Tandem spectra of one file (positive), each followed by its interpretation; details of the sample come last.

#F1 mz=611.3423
{m/z:468.248 i:100.0, m/z:593.331 i:66.3 ion:C33H45N4O6+ (loss of H2O), m/z:344.172 i:49.1 ion:C16H26NO7+, m/z:469.252 i:38.4, m/z:594.333 i:31.6, m/z:343.165 i:24.7, m/z:345.178 i:17.2, m/z:301.154 i:14.3, m/z:591.316 i:13.1, m/z:466.229 i:11.9 ion:C26H32N3O5+, m/z:595.332 i:10.2, m/z:166.083 i:8.9, m/z:289.155 i:8.4 ion:C16H21N2O3+, m/z:450.245 i:7.5, m/z:470.260 i:7.3 ion:C26H36N3O5+, m/z:331.166 i:6.0, m/z:168.103 i:5.5 ion:C9H14NO2+, m/z:315.172 i:5.4, m/z:303.169 i:5.3, m/z:194.080 i:5.1 ion:C10H12NO3+, m/z:271.146 i:5.1, m/z:258.103 i:4.8 ion:C17H12N3+, m/z:467.241 i:4.8 ion:C28H35O6+, m/z:129.104 i:4.7 ion:C6H13N2O+, m/z:266.165 i:4.7 ion:C17H20N3+, m/z:269.127 i:4.7, m/z:180.104 i:4.6 ion:C10H14NO2+, m/z:157.098 i:4.5 ion:C7H13N2O2+, m/z:329.148 i:4.5, m/z:293.182 i:4.5 ion:C11H25N4O5+, m/z:346.178 i:4.5, m/z:110.073 i:4.5, m/z:136.073 i:4.5, m/z:227.165 i:4.3 ion:C13H23O3+, m/z:245.127 i:4.2, m/z:361.171 i:4.0 ion:C14H25N4O7+}
Assignment: C33H47N4O7+; most likely C33H46N4O7 as [M+H]+. No structure assigned. Likely class: Tetrapyrroles and derivatives. Confidence 0.96. tR 1.6 min.
Chance of each structure for C33H46N4O7 [M+H]+: CCC1C(C=C2NC(Cc3[nH]c(CC4NC(=O)C(C(C)O)=C4C)c(C)c3CCC(=O)O)=C(CCC(=O)O)C2C)NC(=O)C1C (0.06); CC=C1C(O)NC(Cc2[nH]c(C=c3[nH]c(=C(O)C4NC(=O)C(C)C4CC)c(C)c3CCC(=O)O)c(CCC(=O)O)c2C)C1C (0.06); none of these (0.88)

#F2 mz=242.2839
{m/z:142.159 i:100.0 ion:C9H20N+, m/z:242.283 i:68.6 ion:precursor, m/z:186.221 i:47.6 ion:C12H28N+ (loss of C4H8), m/z:184.207 i:24.0 ion:C12H26N+ (loss of C4H10), m/z:100.113 i:22.6 ion:C6H14N+, m/z:180.173 i:15.2, m/z:130.160 i:14.1 ion:C8H20N+, m/z:226.179 i:10.3, m/z:143.163 i:8.5, m/z:163.148 i:7.2, m/z:173.133 i:6.9, m/z:131.087 i:6.1, m/z:185.209 i:5.8, m/z:181.158 i:5.7, m/z:128.145 i:5.4 ion:C8H18N+, m/z:121.100 i:5.2, m/z:156.175 i:5.0 ion:C10H22N+ (loss of C6H14), m/z:181.103 i:4.2, m/z:135.033 i:4.1, m/z:138.011 i:4.0, m/z:135.096 i:3.9, m/z:109.105 i:3.8, m/z:119.085 i:3.8, m/z:133.099 i:3.8, m/z:158.106 i:3.6, m/z:145.100 i:3.5, m/z:97.065 i:3.5, m/z:123.086 i:3.5, m/z:107.087 i:3.4, m/z:165.069 i:3.4, m/z:163.172 i:3.3, m/z:106.072 i:3.2, m/z:186.075 i:3.2, m/z:158.991 i:3.2, m/z:205.169 i:3.2, m/z:124.117 i:3.1}
Assignment: C16H36N, seen as [M]+; assigned to Tetrabutylammonium, CCCC[N+](CCCC)(CCCC)CCCC. Likely class: Organonitrogen compounds. Confidence 0.91. tR 1.9 min.
Chance of each structure for C16H36N [M]+: Tetrabutylammonium, CCCC[N+](CCCC)(CCCC)CCCC (0.91); none of these (0.09)

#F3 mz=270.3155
{m/z:270.315 i:100.0 ion:precursor, m/z:186.222 i:42.7 ion:C12H28N+ (loss of C6H12), m/z:158.190 i:6.1 ion:C10H24N+, m/z:187.224 i:5.3, m/z:184.206 i:4.4 ion:C12H26N+ (loss of C6H14), m/z:102.129 i:4.4 ion:C6H16N+, m/z:171.117 i:3.8, m/z:236.111 i:3.4, m/z:206.107 i:3.1, m/z:131.085 i:2.8, m/z:103.058 i:2.3, m/z:143.083 i:2.1, m/z:92.096 i:2.1, m/z:168.050 i:2.1, m/z:91.063 i:2.0, m/z:115.055 i:1.9, m/z:176.154 i:1.8, m/z:186.821 i:1.8, m/z:251.138 i:1.8, m/z:102.036 i:1.8, m/z:157.101 i:1.8, m/z:175.074 i:1.7, m/z:151.112 i:1.7, m/z:163.119 i:1.7, m/z:187.103 i:1.7, m/z:199.081 i:1.7, m/z:217.079 i:1.7, m/z:225.061 i:1.7, m/z:167.100 i:1.6, m/z:119.015 i:1.6, m/z:191.051 i:1.6, m/z:57.983 i:1.6, m/z:100.073 i:1.6, m/z:107.081 i:1.6, m/z:264.711 i:1.6, m/z:108.078 i:1.6}
Assignment: Ion formula C18H40N+; adduct and structure open. Likely class: Organonitrogen compounds. Confidence 0.92. tR 2.2 min.

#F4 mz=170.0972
{m/z:170.097 i:100.0 ion:precursor, m/z:93.059 i:78.5, m/z:152.062 i:40.3, m/z:153.069 i:24.6 ion:C12H9+ (loss of NH3), m/z:92.052 i:12.6, m/z:168.082 i:11.7, m/z:154.069 i:6.5, m/z:94.061 i:6.2, m/z:128.063 i:5.7, m/z:167.073 i:4.6, m/z:143.085 i:4.6 ion:C11H11+ (loss of HCN), m/z:155.074 i:4.2, m/z:150.048 i:3.5, m/z:141.073 i:3.4, m/z:129.065 i:3.0, m/z:151.056 i:3.0, m/z:130.068 i:2.5}
Assignment: Ion formula C12H12N+; adduct and structure open. Likely class: Benzene and substituted derivatives. Confidence 1.00. tR 2.3 min.

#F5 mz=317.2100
{m/z:317.208 i:100.0 ion:precursor, m/z:299.200 i:79.2 ion:C20H27O2+ (loss of H2O), m/z:315.194 i:76.7, m/z:301.212 i:61.1, m/z:133.101 i:50.1 ion:C10H13+, m/z:229.156 i:45.8 ion:C16H21O+ (loss of C4H8O2), m/z:135.116 i:40.3 ion:C10H15+, m/z:159.119 i:36.6, m/z:105.071 i:33.9 ion:C8H9+, m/z:215.144 i:33.2 ion:C15H19O+, m/z:161.097 i:30.0 ion:C11H13O+, m/z:147.117 i:29.5 ion:C11H15+, m/z:163.113 i:28.4 ion:C11H15O+, m/z:149.063 i:27.2, m/z:95.089 i:26.8, m/z:197.132 i:26.8 ion:C15H17+, m/z:173.134 i:26.5 ion:C13H17+, m/z:271.210 i:26.5, m/z:155.085 i:26.3 ion:C12H11+, m/z:119.088 i:26.1, m/z:177.090 i:26.1 ion:C11H13O2+, m/z:137.130 i:25.4, m/z:123.117 i:24.7 ion:C9H15+, m/z:157.081 i:24.3, m/z:145.101 i:24.0 ion:C11H13+, m/z:189.132 i:24.0, m/z:257.184 i:23.6, m/z:257.075 i:23.3, m/z:175.081 i:22.9, m/z:225.173 i:22.9, m/z:273.184 i:22.4 ion:C18H25O2+ (loss of C2H4O), m/z:213.119 i:22.2, m/z:195.081 i:21.7, m/z:271.164 i:21.7, m/z:107.089 i:21.5, m/z:211.147 i:21.5 ion:C16H19+}
Assignment: Ion formula C20H29O3+; adduct and structure open. Confidence 1.00. tR 2.4 min.
Chance of each structure for C20H28O3 [M+H]+: CC(C)(O)c1ccc2c(c1)CCC1C(C)(C(=O)O)CCCC21C (0.16); 12-hydroxy-kaura-9(11),16-dien-18-oic acid, C=C1CC23CCC4C(C)(C(=O)O)CCCC4(C)C2=CC(O)C1C3 (0.09); CC(C)c1ccc2c(c1)C(O)CC1C(C)(C(=O)O)CCCC21C (0.06); none of these (0.69)

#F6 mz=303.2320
{m/z:303.231 i:100.0 ion:precursor, m/z:285.221 i:84.1 ion:C20H29O+ (loss of H2O), m/z:159.116 i:48.8 ion:C12H15+, m/z:199.147 i:43.9 ion:C15H19+, m/z:133.102 i:31.8 ion:C10H13+, m/z:119.086 i:31.3 ion:C9H11+, m/z:187.147 i:31.2 ion:C14H19+, m/z:267.207 i:30.3, m/z:145.101 i:30.0 ion:C11H13+, m/z:147.118 i:28.1 ion:C11H15+, m/z:217.156 i:27.3, m/z:173.132 i:26.2 ion:C13H17+, m/z:213.164 i:25.1 ion:C16H21+ (loss of C4H10O2), m/z:197.134 i:21.6, m/z:109.102 i:20.9 ion:C8H13+, m/z:157.102 i:20.7 ion:C12H13+, m/z:171.119 i:18.3 ion:C13H15+, m/z:189.163 i:17.6 ion:C14H21+, m/z:203.147 i:17.6, m/z:301.216 i:17.6, m/z:121.103 i:17.0 ion:C9H13+, m/z:161.097 i:16.3 ion:C11H13O+, m/z:283.206 i:16.2, m/z:107.087 i:16.0 ion:C8H11+, m/z:191.144 i:15.7 ion:C13H19O+, m/z:229.158 i:14.5 ion:C16H21O+ (loss of C4H10O), m/z:243.209 i:14.3 ion:C18H27+ (loss of C2H4O2), m/z:227.182 i:14.2 ion:C17H23+ (loss of C3H8O2), m/z:143.086 i:13.8 ion:C11H11+, m/z:161.134 i:13.6 ion:C12H17+, m/z:135.119 i:12.8 ion:C10H15+, m/z:243.174 i:12.8 ion:C17H23O+ (loss of C3H8O), m/z:225.161 i:12.5 ion:C17H21+ (loss of C3H10O2), m/z:95.085 i:11.9 ion:C7H11+, m/z:183.115 i:11.9, m/z:286.225 i:11.9}
Assignment: Ion formula C20H31O2+; adduct and structure open. Confidence 1.00. tR 2.6 min.

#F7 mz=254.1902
{m/z:254.190 i:100.0 ion:precursor, m/z:120.082 i:63.0 ion:C8H10N+, m/z:170.098 i:30.5 ion:C12H12N+ (loss of C6H12), m/z:196.113 i:17.7 ion:C14H14N+ (loss of C4H10), m/z:135.105 i:9.0, m/z:169.089 i:8.9, m/z:134.096 i:8.7 ion:C9H12N+, m/z:212.144 i:7.1 ion:C15H18N+ (loss of C3H6), m/z:121.084 i:6.8, m/z:171.101 i:6.4, m/z:197.117 i:5.8, m/z:92.051 i:5.8 ion:C6H6N+, m/z:159.114 i:4.6, m/z:136.104 i:4.0, m/z:138.982 i:4.0, m/z:109.100 i:3.5 ion:C8H13+, m/z:239.170 i:3.3, m/z:117.065 i:3.3, m/z:126.967 i:3.1, m/z:211.132 i:3.0, m/z:116.971 i:2.9, m/z:187.116 i:2.9, m/z:180.048 i:2.8, m/z:199.149 i:2.7 ion:C15H19+ (loss of C3H5N), m/z:147.189 i:2.7, m/z:199.983 i:2.6, m/z:201.135 i:2.6, m/z:141.075 i:2.6, m/z:160.114 i:2.6 ion:C11H14N+ (loss of C7H10), m/z:213.102 i:2.6, m/z:118.067 i:2.5, m/z:128.939 i:2.5, m/z:157.087 i:2.5, m/z:168.096 i:2.5, m/z:93.056 i:2.5, m/z:159.064 i:2.4}
Assignment: Ion formula C18H24N+; adduct and structure open. Confidence 1.00. tR 2.9 min.

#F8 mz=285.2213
{m/z:285.221 i:100.0 ion:precursor, m/z:177.127 i:10.2 ion:C12H17O+, m/z:201.127 i:9.1 ion:C14H17O+ (loss of C6H12), m/z:283.205 i:6.3, m/z:135.118 i:5.5 ion:C10H15+, m/z:183.116 i:5.2 ion:C14H15+, m/z:145.102 i:5.1 ion:C11H13+, m/z:161.095 i:5.0 ion:C11H13O+, m/z:109.103 i:4.5 ion:C8H13+, m/z:107.087 i:4.4 ion:C8H11+, m/z:173.096 i:4.2 ion:C12H13O+, m/z:143.086 i:4.1 ion:C11H11+, m/z:159.116 i:3.9 ion:C12H15+, m/z:147.115 i:3.7 ion:C11H15+, m/z:229.157 i:3.4 ion:C16H21O+ (loss of C4H8), m/z:173.133 i:3.3 ion:C13H17+, m/z:135.081 i:3.3 ion:C9H11O+, m/z:105.071 i:3.3 ion:C8H9+, m/z:119.086 i:3.3 ion:C9H11+, m/z:157.100 i:3.2 ion:C12H13+, m/z:137.132 i:3.1 ion:C10H17+, m/z:225.163 i:3.1 ion:C17H21+ (loss of C3H8O), m/z:121.102 i:3.0 ion:C9H13+, m/z:171.117 i:2.9 ion:C13H15+, m/z:242.167 i:2.9, m/z:159.080 i:2.9 ion:C11H11O+, m/z:213.164 i:2.7 ion:C16H21+ (loss of C4H8O), m/z:163.110 i:2.7 ion:C11H15O+, m/z:187.112 i:2.7 ion:C13H15O+ (loss of C7H14), m/z:131.086 i:2.6 ion:C10H11+, m/z:169.100 i:2.6 ion:C13H13+, m/z:161.131 i:2.6 ion:C12H17+, m/z:227.177 i:2.6 ion:C17H23+ (loss of C3H6O), m/z:185.097 i:2.6 ion:C13H13O+, m/z:171.079 i:2.4 ion:C12H11O+, m/z:197.132 i:2.2 ion:C15H17+ (loss of C5H12O)}
Assignment: Ion formula C20H29O+; adduct and structure open. Confidence 0.95. tR 2.9 min.

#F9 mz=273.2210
{m/z:273.221 i:100.0 ion:precursor, m/z:258.197 i:66.9, m/z:201.163 i:39.0 ion:C15H21+ (loss of C4H8O), m/z:135.082 i:21.3 ion:C9H11O+, m/z:107.086 i:21.2 ion:C8H11+, m/z:259.200 i:20.2, m/z:149.097 i:19.1 ion:C10H13O+, m/z:119.086 i:18.1 ion:C9H11+, m/z:163.111 i:16.3 ion:C11H15O+, m/z:133.103 i:15.9 ion:C10H13+, m/z:97.066 i:15.5 ion:C6H9O+, m/z:173.132 i:14.7 ion:C13H17+, m/z:95.087 i:14.2 ion:C7H11+, m/z:123.082 i:13.6 ion:C8H11O+, m/z:175.150 i:13.5 ion:C13H19+ (loss of C6H10O), m/z:135.117 i:13.4 ion:C10H15+, m/z:131.085 i:13.3 ion:C10H11+, m/z:143.086 i:13.2 ion:C11H11+, m/z:145.103 i:13.1 ion:C11H13+, m/z:121.100 i:12.6 ion:C9H13+, m/z:230.166 i:12.6, m/z:256.262 i:12.3, m/z:203.142 i:12.2 ion:C14H19O+ (loss of C5H10), m/z:199.145 i:11.5, m/z:171.117 i:11.3 ion:C13H15+, m/z:147.118 i:10.9 ion:C11H15+, m/z:109.102 i:10.8 ion:C8H13+, m/z:105.072 i:10.7, m/z:179.143 i:10.5 ion:C12H19O+ (loss of C7H10), m/z:271.282 i:10.3, m/z:111.081 i:10.2 ion:C7H11O+, m/z:159.116 i:9.8 ion:C12H15+, m/z:165.127 i:9.8 ion:C11H17O+, m/z:185.129 i:9.5, m/z:189.164 i:9.3 ion:C14H21+ (loss of C5H8O), m/z:121.063 i:9.2}
Assignment: Ion formula C19H29O+; adduct and structure open. Confidence 0.99. tR 3.0 min.

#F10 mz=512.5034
{m/z:256.264 i:100.0 ion:C16H34NO+, m/z:283.263 i:72.7 ion:C18H35O2+, m/z:512.501 i:64.5 ion:precursor, m/z:284.266 i:20.7, m/z:257.265 i:16.5, m/z:228.233 i:12.8 ion:C14H30NO+, m/z:274.271 i:7.3 ion:C16H36NO2+, m/z:339.291 i:6.5, m/z:311.295 i:5.7 ion:C20H39O2+, m/z:275.283 i:4.3, m/z:102.094 i:4.1, m/z:258.276 i:3.5, m/z:469.375 i:3.4, m/z:255.232 i:3.3, m/z:103.076 i:3.2, m/z:470.375 i:3.2, m/z:312.302 i:3.1, m/z:212.239 i:3.1}
Assignment: Ion formula C32H66NO3+; adduct and structure open. Confidence 0.99. tR 3.2 min.

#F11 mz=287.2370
{m/z:287.238 i:100.0 ion:precursor, m/z:135.081 i:28.4 ion:C9H11O+, m/z:173.134 i:27.7 ion:C13H17+, m/z:159.118 i:21.3 ion:C12H15+, m/z:269.224 i:18.9 ion:C20H29+ (loss of H2O), m/z:147.119 i:18.1, m/z:149.133 i:17.5 ion:C11H17+, m/z:145.101 i:17.3 ion:C11H13+, m/z:185.131 i:15.2 ion:C14H17+, m/z:171.117 i:14.8 ion:C13H15+, m/z:157.100 i:14.2 ion:C12H13+, m/z:133.102 i:13.1 ion:C10H13+, m/z:229.194 i:12.9 ion:C17H25+ (loss of C3H6O), m/z:105.071 i:12.6 ion:C8H9+, m/z:245.187 i:12.4, m/z:143.086 i:11.3 ion:C11H11+, m/z:119.086 i:10.5 ion:C9H11+, m/z:227.180 i:10.5 ion:C17H23+ (loss of C3H8O), m/z:175.148 i:10.2 ion:C13H19+, m/z:161.135 i:9.9, m/z:203.178 i:9.7 ion:C15H23+ (loss of C5H8O), m/z:163.146 i:9.6, m/z:219.178 i:9.4, m/z:109.103 i:9.2 ion:C8H13+, m/z:123.117 i:9.2 ion:C9H15+, m/z:244.178 i:8.9, m/z:201.163 i:8.8 ion:C15H21+ (loss of C5H10O), m/z:203.142 i:8.8 ion:C14H19O+ (loss of C6H12), m/z:151.110 i:8.5, m/z:192.875 i:8.5, m/z:204.148 i:8.5, m/z:186.137 i:8.2, m/z:213.163 i:8.1 ion:C16H21+ (loss of C4H10O), m/z:189.127 i:7.9 ion:C13H17O+ (loss of C7H14), m/z:123.084 i:7.9, m/z:231.173 i:7.6 ion:C16H23O+ (loss of C4H8)}
Assignment: Ion formula C20H31O+; adduct and structure open. Confidence 1.00. tR 3.3 min.

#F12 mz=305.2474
{m/z:201.164 i:100.0 ion:C15H21+, m/z:287.236 i:64.1 ion:C20H31O+ (loss of H2O), m/z:145.101 i:52.1 ion:C11H13+, m/z:269.226 i:39.3 ion:C20H29+ (loss of 2 H2O), m/z:133.101 i:34.8 ion:C10H13+, m/z:173.133 i:33.0 ion:C13H17+, m/z:159.117 i:32.9 ion:C12H15+, m/z:202.167 i:25.2, m/z:107.087 i:21.4 ion:C8H11+, m/z:161.133 i:19.8 ion:C12H17+, m/z:215.181 i:18.4 ion:C16H23+ (loss of C4H10O2), m/z:119.087 i:15.1 ion:C9H11+, m/z:171.115 i:14.8, m/z:288.240 i:14.3, m/z:179.142 i:14.2 ion:C12H19O+, m/z:121.102 i:13.9 ion:C9H13+, m/z:227.180 i:13.2 ion:C17H23+ (loss of C3H10O2), m/z:149.099 i:12.7, m/z:157.103 i:12.4 ion:C12H13+, m/z:143.087 i:12.1 ion:C11H11+, m/z:270.227 i:12.1, m/z:131.085 i:12.0 ion:C10H11+, m/z:243.211 i:11.9 ion:C18H27+ (loss of C2H6O2), m/z:199.147 i:11.8, m/z:147.117 i:11.5 ion:C11H15+, m/z:95.086 i:11.3 ion:C7H11+, m/z:305.244 i:11.1, m/z:135.117 i:10.9 ion:C10H15+, m/z:213.165 i:10.9, m/z:163.110 i:10.6, m/z:229.194 i:10.5 ion:C17H25+ (loss of C3H8O2), m/z:185.131 i:10.2, m/z:175.108 i:10.0, m/z:91.056 i:9.6 ion:C7H7+, m/z:158.108 i:9.4, m/z:186.138 i:8.4}
Assignment: Ion formula C20H33O2+; adduct and structure open. Confidence 1.00. tR 6.7 min.

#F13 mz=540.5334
{m/z:540.534 i:100.0 ion:precursor, m/z:311.294 i:81.7 ion:C20H39O2+, m/z:256.262 i:66.9 ion:C16H34NO+, m/z:284.294 i:35.7 ion:C18H38NO+, m/z:283.260 i:30.7 ion:C18H35O2+, m/z:312.296 i:27.0, m/z:285.296 i:17.0, m/z:257.267 i:15.6, m/z:274.272 i:11.3 ion:C16H36NO2+, m/z:538.305 i:6.0, m/z:302.307 i:5.6 ion:C18H40NO2+, m/z:102.095 i:5.0, m/z:297.998 i:4.3, m/z:96.093 i:4.2, m/z:212.234 i:4.2, m/z:227.222 i:4.1, m/z:313.302 i:4.1, m/z:538.385 i:4.1, m/z:217.210 i:3.8, m/z:522.534 i:3.6, m/z:240.298 i:3.4, m/z:303.316 i:3.4, m/z:135.082 i:3.3 ion:C9H11O+, m/z:171.081 i:3.3, m/z:54.950 i:3.2, m/z:341.301 i:3.2, m/z:451.446 i:3.2, m/z:99.079 i:3.1, m/z:255.225 i:3.1, m/z:236.135 i:3.0, m/z:523.545 i:3.0, m/z:207.072 i:3.0, m/z:282.271 i:3.0, m/z:304.320 i:3.0, m/z:216.982 i:2.9, m/z:302.997 i:2.9}
Assignment: Ion formula C34H70NO3+; adduct and structure open. Confidence 0.99. tR 6.9 min.

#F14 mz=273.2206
{m/z:273.220 i:100.0 ion:precursor, m/z:201.163 i:46.7 ion:C15H21+ (loss of C4H8O), m/z:258.195 i:42.3, m/z:163.111 i:28.7 ion:C11H15O+, m/z:145.104 i:26.7, m/z:107.086 i:20.8 ion:C8H11+, m/z:121.066 i:18.7 ion:C8H9O+, m/z:111.078 i:17.2, m/z:257.227 i:17.2, m/z:157.100 i:17.0 ion:C12H13+, m/z:259.204 i:16.5 ion:C18H27O+ (loss of CH2), m/z:133.100 i:16.4 ion:C10H13+, m/z:189.163 i:16.0 ion:C14H21+ (loss of C5H8O), m/z:255.206 i:15.6, m/z:105.071 i:14.9 ion:C8H9+, m/z:177.162 i:14.8 ion:C13H21+ (loss of C6H8O), m/z:95.088 i:14.7, m/z:121.101 i:14.3 ion:C9H13+, m/z:173.134 i:13.6 ion:C13H17+, m/z:131.088 i:13.5, m/z:175.149 i:13.4 ion:C13H19+ (loss of C6H10O), m/z:97.065 i:13.2 ion:C6H9O+, m/z:161.131 i:13.0 ion:C12H17+, m/z:135.083 i:12.7, m/z:231.171 i:12.6, m/z:134.074 i:12.3, m/z:171.112 i:12.3, m/z:149.096 i:12.0 ion:C10H13O+, m/z:159.115 i:12.0 ion:C12H15+, m/z:119.088 i:10.7, m/z:68.926 i:10.3, m/z:203.144 i:10.3 ion:C14H19O+ (loss of C5H10), m/z:161.106 i:10.2, m/z:242.061 i:10.1, m/z:143.003 i:9.7, m/z:271.202 i:9.6}
Assignment: Ion formula C19H29O+; adduct and structure open. Confidence 0.94. tR 7.0 min.

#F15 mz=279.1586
{m/z:149.024 i:100.0 ion:C8H5O3+, m/z:150.031 i:16.2, m/z:118.015 i:10.5, m/z:212.018 i:10.5, m/z:134.101 i:10.4, m/z:157.023 i:9.8, m/z:151.033 i:9.5, m/z:277.182 i:9.4, m/z:174.969 i:9.1, m/z:187.880 i:9.1, m/z:163.111 i:8.9 ion:C11H15O+, m/z:54.012 i:8.8, m/z:256.061 i:8.6, m/z:169.993 i:8.5, m/z:234.148 i:8.3, m/z:277.106 i:8.2, m/z:154.038 i:8.0, m/z:168.986 i:7.9, m/z:191.150 i:7.9, m/z:238.251 i:7.9, m/z:126.965 i:7.8, m/z:121.026 i:7.5, m/z:135.922 i:7.5, m/z:173.075 i:7.5, m/z:190.883 i:7.5, m/z:180.109 i:7.3, m/z:221.124 i:7.2, m/z:253.889 i:7.2, m/z:119.086 i:7.0 ion:C9H11+, m/z:162.097 i:7.0, m/z:133.098 i:6.9, m/z:147.121 i:6.9, m/z:184.986 i:6.9, m/z:193.927 i:6.9, m/z:217.158 i:6.9 ion:C15H21O+ (loss of CH2O3), m/z:225.124 i:6.9}
Assignment: Ion formula C16H23O4+; adduct and structure open. Likely class: Benzene and substituted derivatives. Confidence 0.96. tR 7.1 min.
Chance of each structure for C16H22O4 [M+H]+: Dibutyl phthalate, CCCCOC(=O)c1ccccc1C(=O)OCCCC (0.10); Octyl hydrogen phthalate, CCCCCCCCOC(=O)c1ccccc1C(=O)O (0.05); 2-(2-methylheptoxycarbonyl)benzoic acid, CCCCCC(C)COC(=O)c1ccccc1C(=O)O (0.03); none of these (0.82)

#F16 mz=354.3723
{m/z:354.373 i:100.0 ion:precursor, m/z:284.294 i:40.6 ion:C18H38NO+ (loss of C5H10), m/z:285.298 i:10.1, m/z:102.090 i:5.1 ion:C5H12NO+, m/z:230.141 i:2.8, m/z:349.016 i:2.1, m/z:265.254 i:1.9, m/z:352.357 i:1.9, m/z:97.046 i:1.9, m/z:159.114 i:1.8, m/z:286.302 i:1.8, m/z:256.270 i:1.7, m/z:159.007 i:1.7, m/z:172.005 i:1.6, m/z:145.100 i:1.6, m/z:153.127 i:1.6, m/z:229.153 i:1.6, m/z:352.318 i:1.6, m/z:171.146 i:1.5, m/z:107.059 i:1.5, m/z:158.152 i:1.5, m/z:174.990 i:1.5, m/z:289.907 i:1.5, m/z:148.087 i:1.5, m/z:219.988 i:1.5, m/z:343.958 i:1.5, m/z:127.990 i:1.4, m/z:130.122 i:1.4, m/z:140.997 i:1.4, m/z:142.939 i:1.4, m/z:255.170 i:1.4, m/z:198.079 i:1.4, m/z:211.171 i:1.4, m/z:219.867 i:1.4, m/z:252.014 i:1.4, m/z:113.077 i:1.4}
Assignment: C23H48NO+; most likely C23H47NO as [M+H]+. No structure assigned. Confidence 0.97. tR 11.0 min.

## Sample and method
Sample origin: Homo sapiens
Mass spectrometer: maXis
Study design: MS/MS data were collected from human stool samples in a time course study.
Method: maXis instrument, MS/MS
Material: stool
Study: Human Stool Study from Human Stool
